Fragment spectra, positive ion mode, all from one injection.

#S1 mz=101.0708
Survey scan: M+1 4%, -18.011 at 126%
# major (20-100%)
59.0606 [C2H7N2+ (C2H2O lost)]
# minor (0-20%)
55.0546,56.0498,57.0702,58.0290,60.0446 [C2H6NO+ (C2H3N lost)],83.0603,84.0682,101.0710 [precursor]
Interpretation: Ion C4H9N2O+, likely [M+H]+ of C4H8N2O; structure open. Class: Carboxylic acids and derivatives. Retention time: 0.1 min.
Chance of each structure for C4H8N2O [M+H]+: N-(1-aminoethylidene)acetamide, CC(=O)N=C(C)N (14%); N-(methyliminomethyl)acetamide, CN=CNC(C)=O (5%); not listed (81%)

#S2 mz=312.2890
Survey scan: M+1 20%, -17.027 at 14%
# major (20-100%)
57.0702 [C4H9+],71.0856 [C5H11+],103.0753 [C5H11O2+],271.2627 [C17H35O2+ (C2H3N lost)]
# minor (0-20%)
55.0545 [C4H7+],59.0494,67.0544,69.0700 [C5H9+],71.0492,73.0648 [C4H9O+],81.0699 [C6H9+],83.0491,83.0855 [C6H11+],85.1011 [C6H13+],89.0597,93.0699,95.0855 [C7H11+],97.0648 [C6H9O+],97.1012 [C7H13+],101.0598,107.0855 [C8H11+],109.1012,111.0804 [C7H11O+],111.1169,115.0753,117.0910 [C6H13O2+],121.1012 [C9H13+],123.1168,125.0961 [C8H13O+],131.1067 [C7H15O2+],135.1168 [C10H15+],139.1117,145.1224,149.1325,153.1274,163.1481
Interpretation: Tentative composition C19H38NO2+. Retention time: 1.6 min.

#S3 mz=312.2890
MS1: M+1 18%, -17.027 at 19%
# major (20-100%)
57.0702 [C4H9+],71.0856 [C5H11+],103.0753 [C5H11O2+],271.2627 [C17H35O2+ (C2H3N lost)]
# minor (0-20%)
55.0545 [C4H7+],59.0494,67.0543,69.0700 [C5H9+],71.0492,73.0648 [C4H9O+],81.0699 [C6H9+],83.0491,83.0855 [C6H11+],85.1011 [C6H13+],89.0596,93.0698,95.0855 [C7H11+],97.0648 [C6H9O+],97.1012 [C7H13+],101.0597,107.0855,109.1012,111.0804 [C7H11O+],111.1168,115.0754,117.0910 [C6H13O2+],121.1012 [C9H13+],123.1168,125.0961 [C8H13O+],131.1067 [C7H15O2+],135.1168 [C10H15+],139.1118,145.1223,149.1325,153.1273,163.1481
Interpretation: Tentative composition C19H38NO2+. Retention time: 2.0 min.

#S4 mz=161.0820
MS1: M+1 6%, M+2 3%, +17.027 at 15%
# major (20-100%)
68.0496 [C4H6N+ (C4H3N3 lost)],79.0291 [C4H3N2+ (C4H6N2 lost)],93.0448 [C5H5N2+ (C3H4N2 lost)],120.0557 [C6H6N3+ (C2H3N lost)],121.0635 [C6H7N3+•],161.0822 [precursor]
# minor (0-20%)
52.0186,54.0342 [C3H4N+],57.0449,66.0339,67.0292 [C3H3N2+ (C5H6N2 lost)],69.0448,80.0368,80.0495,81.0448,87.0440,92.0495 [C6H6N+ (C2H3N3 lost)],94.0524,95.0604 [C5H7N2+ (C3H2N2 lost)],96.0443,105.0447,107.0604 [C6H7N2+ (C2H2N2 lost)],108.0555 [C5H6N3+ (C3H3N lost)],111.0554,119.0604 [C7H7N2+ (CH2N2 lost)],119.0855,133.0647,134.0713 [C7H8N3+ (HCN lost)],135.0665 [C6H7N4+ (C2H2 lost)],138.0664,144.0556,146.0588
Interpretation: Ion formula C8H9N4+; adduct and structure open. Retention time: 3.0 min.

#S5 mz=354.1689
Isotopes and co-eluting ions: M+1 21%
# major (20-100%)
147.0805 [C10H11O+],163.0390 [C9H7O3+],251.0700 [C16H11O3+]
# minor (0-20%)
291.1010,309.1116 [C19H17O4+ (C2H7N lost)]
Interpretation: Tentative composition C21H24NO4+. Retention time: 3.2 min.

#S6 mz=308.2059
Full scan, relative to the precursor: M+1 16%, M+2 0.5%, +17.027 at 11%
# major (20-100%)
101.0597 [C5H9O2+],159.0652 [C7H11O4+]
# minor (0-20%)
57.0338,59.0494,97.0648,99.0441 [C5H7O2+],115.0390,115.0754 [C6H11O2+],251.0698
Interpretation: Ion formula C14H30NO6+; adduct and structure open. Retention time: 3.9 min.

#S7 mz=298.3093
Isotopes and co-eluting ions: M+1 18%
# major (20-100%)
298.3099 [precursor]
# minor (0-20%)
55.0545 [C4H7+],57.0702 [C4H9+],58.0290 [C2H4NO+],69.0700 [C5H9+],71.0856 [C5H11+],74.0600 [C3H8NO+],81.0699 [C6H9+],83.0855 [C6H11+],85.1012 [C6H13+],88.0757 [C4H10NO+],95.0855 [C7H11+],97.1012 [C7H13+],102.0913 [C5H12NO+],116.1070 [C6H14NO+],130.1228 [C7H16NO+]
Interpretation: Ion C19H40NO+, likely [M+H]+ of C19H39NO; structure open. Class: Fatty Acyls. Retention time: 3.9 min.
Chance of each structure for C19H39NO [M+H]+: N-methyloctadecanamide, CCCCCCCCCCCCCCCCCC(=O)NC (49%); nonadecanamide, CCCCCCCCCCCCCCCCCCC(N)=O (7%); not listed (44%)

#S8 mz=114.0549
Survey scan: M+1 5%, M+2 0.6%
# major (20-100%)
86.0600 [C4H8NO+ (CO lost)],114.0550 [precursor]
# minor (0-20%)
55.0182 [C3H3O+ (C2H5NO lost)],56.0215,56.0498 [C3H6N+ (C2H2O2 lost)],56.0624,58.0290,58.0654 [C3H8N+ (C2O2 lost)],68.0496,70.0652,72.0808,86.0964,96.0444,97.0841
Interpretation: Ion formula C5H8NO2+; adduct and structure open. Retention time: 4.0 min.

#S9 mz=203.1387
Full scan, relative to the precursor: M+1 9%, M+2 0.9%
# major (20-100%)
74.0600 [C3H8NO+],203.1390 [precursor]
# minor (0-20%)
56.0498 [C3H6N+],58.0654,59.0494,81.0699,84.0444,87.0440,100.0756,112.0757 [C6H10NO+ (C3H9NO2 lost)],112.0882,113.0835,123.1168,140.1070 [C8H14NO+ (CH5NO2 lost)],142.1227,155.1305,170.1175
Interpretation: Tentative composition C9H19N2O3+. Retention time: 4.0 min.

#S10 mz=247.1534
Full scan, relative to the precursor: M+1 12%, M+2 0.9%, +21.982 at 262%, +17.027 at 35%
# major (20-100%)
55.0182 [C3H3O+],59.0494 [C3H7O+],73.0284 [C3H5O2+],113.0597 [C6H9O2+],149.0597 [C9H9O2+ (C3H14O3 lost)]
# minor (0-20%)
57.0338 [C3H5O+],57.0701,67.0544,69.0700 [C5H9+],71.0856,79.0542,81.0699 [C6H9+],83.0856,85.0396,89.0597,93.0699,95.0855 [C7H11+],97.0649,97.1012,107.0855 [C8H11+],109.1010 [C8H13+],115.0754,121.0285,121.1011 [C9H13+],131.0704 [C6H11O3+],135.0805 [C9H11O+],135.1167 [C10H15+],149.0959 [C10H13O+ (C2H10O4 lost)],149.1325,163.1481,173.0961,175.1117,177.1640,189.1273,191.1066,229.1586
Interpretation: Ion C12H23O5+, likely [M+H]+ of C12H22O5; structure open. Retention time: 4.0 min.

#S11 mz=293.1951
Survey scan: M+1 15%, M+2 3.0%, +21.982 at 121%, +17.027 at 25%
# major (20-100%)
101.0597 [C5H9O2+]
# minor (0-20%)
57.0338,59.0494 [C3H7O+]
Interpretation: Ion C14H29O6+, likely [M+H]+ of C14H28O6; structure open. Retention time: 4.0 min.

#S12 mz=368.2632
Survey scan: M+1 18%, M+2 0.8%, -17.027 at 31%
# major (20-100%)
59.0494 [C3H7O+],101.0597 [C5H9O2+]
# minor (0-20%)
57.0338,57.0701,60.0446,117.0909,122.0545,123.1167,202.1073
Interpretation: Ion C17H38NO7+, likely [M+NH4]+ of C17H34O7; structure open. Retention time: 4.1 min.

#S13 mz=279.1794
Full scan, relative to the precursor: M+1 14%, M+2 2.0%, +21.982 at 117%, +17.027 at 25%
# major (20-100%)
59.0494 [C3H7O+],87.0440 [C4H7O2+]
# minor (0-20%)
57.0338 [C3H5O+],87.0805,101.0597,117.0910,133.0647,221.1147
Interpretation: Ion C13H27O6+, likely [M+H]+ of C13H26O6; structure open. Retention time: 4.1 min.
Chance of each structure for C13H26O6 [M+H]+: CC(O)COC(C)COC(C)COC(C)COC=O (in silico) (11%); CC(COC(C)COC(C)COC(C)CO)OC=O (in silico) (3%); not listed (86%)

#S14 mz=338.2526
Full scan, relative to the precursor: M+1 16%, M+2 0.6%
# major (20-100%)
101.0597 [C5H9O2+]
# minor (0-20%)
57.0337,57.0701,59.0494 [C3H7O+],72.0809,87.0442,117.0910,133.0648
Interpretation: Ion formula C16H36NO6+; adduct and structure open. Retention time: 4.1 min.

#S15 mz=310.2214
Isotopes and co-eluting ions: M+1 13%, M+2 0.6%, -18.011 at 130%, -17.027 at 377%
# major (20-100%)
59.0494 [C3H7O+],101.0597 [C5H9O2+]
# minor (0-20%)
57.0338,69.0700,72.0444,87.0441,117.0910,163.0389,164.0424,252.0733
Interpretation: Ion formula C14H32NO6+; adduct and structure open. Retention time: 4.1 min.

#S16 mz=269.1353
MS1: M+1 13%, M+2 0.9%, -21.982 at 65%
# major (20-100%)
269.1356 [precursor]
# minor (0-20%)
57.0701 [C4H9+],69.0699 [C5H9+],81.0700 [C6H9+],83.0855 [C6H11+],95.0855 [C7H11+],97.1011 [C7H13+],109.1012 [C8H13+],121.1011 [C9H13+],123.1168 [C9H15+],135.1164 [C10H15+],139.0027,157.0129,197.1149 [C9H18NaO3+ (C3H4O2 lost)]
Interpretation: Ion C12H22NaO5+, likely [M+Na]+ of C12H22O5; structure open. Another ion of the same compound would help confirm this. Retention time: 4.1 min.

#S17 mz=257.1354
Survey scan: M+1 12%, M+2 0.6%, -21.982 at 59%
# major (20-100%)
257.1356 [precursor]
# minor (0-20%)
171.0628 [C6H12NaO4+ (C5H10O lost)],197.1146 [C9H18NaO3+ (C2H4O2 lost)]
Interpretation: Ion C11H22NaO5+, likely [M+Na]+ of C11H22O5; structure open. Another ion of the same compound would help confirm this. Retention time: 4.1 min.

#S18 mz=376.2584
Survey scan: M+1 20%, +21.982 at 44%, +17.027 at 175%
# major (20-100%)
302.1857 [C17H24N3O2+ (C4H10O lost)],376.2588 [precursor]
# minor (0-20%)
57.0702 [C4H9+],209.1284 [C11H17N2O2+],210.1124 [C11H16NO3+],218.1286 [C12H16N3O+],219.1124,275.1750 [C16H23N2O2+],292.2015 [C16H26N3O2+ (C5H8O lost)],293.1855 [C16H25N2O3+ (C5H9N lost)],358.2483 [C21H32N3O2+ (H2O lost)]
Interpretation: Ion formula C21H34N3O3+; adduct and structure open. Class: Benzene and substituted derivatives. Retention time: 4.1 min.

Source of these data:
Organism: Mus musculus
Mass spectrometer: Thermo Exactive Plus Orbitrap
Method: HILIC, positive mode
Treatment: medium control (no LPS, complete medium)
Genotype: wild type
Material: bone marrow-derived macrophages
Time: 9 h
This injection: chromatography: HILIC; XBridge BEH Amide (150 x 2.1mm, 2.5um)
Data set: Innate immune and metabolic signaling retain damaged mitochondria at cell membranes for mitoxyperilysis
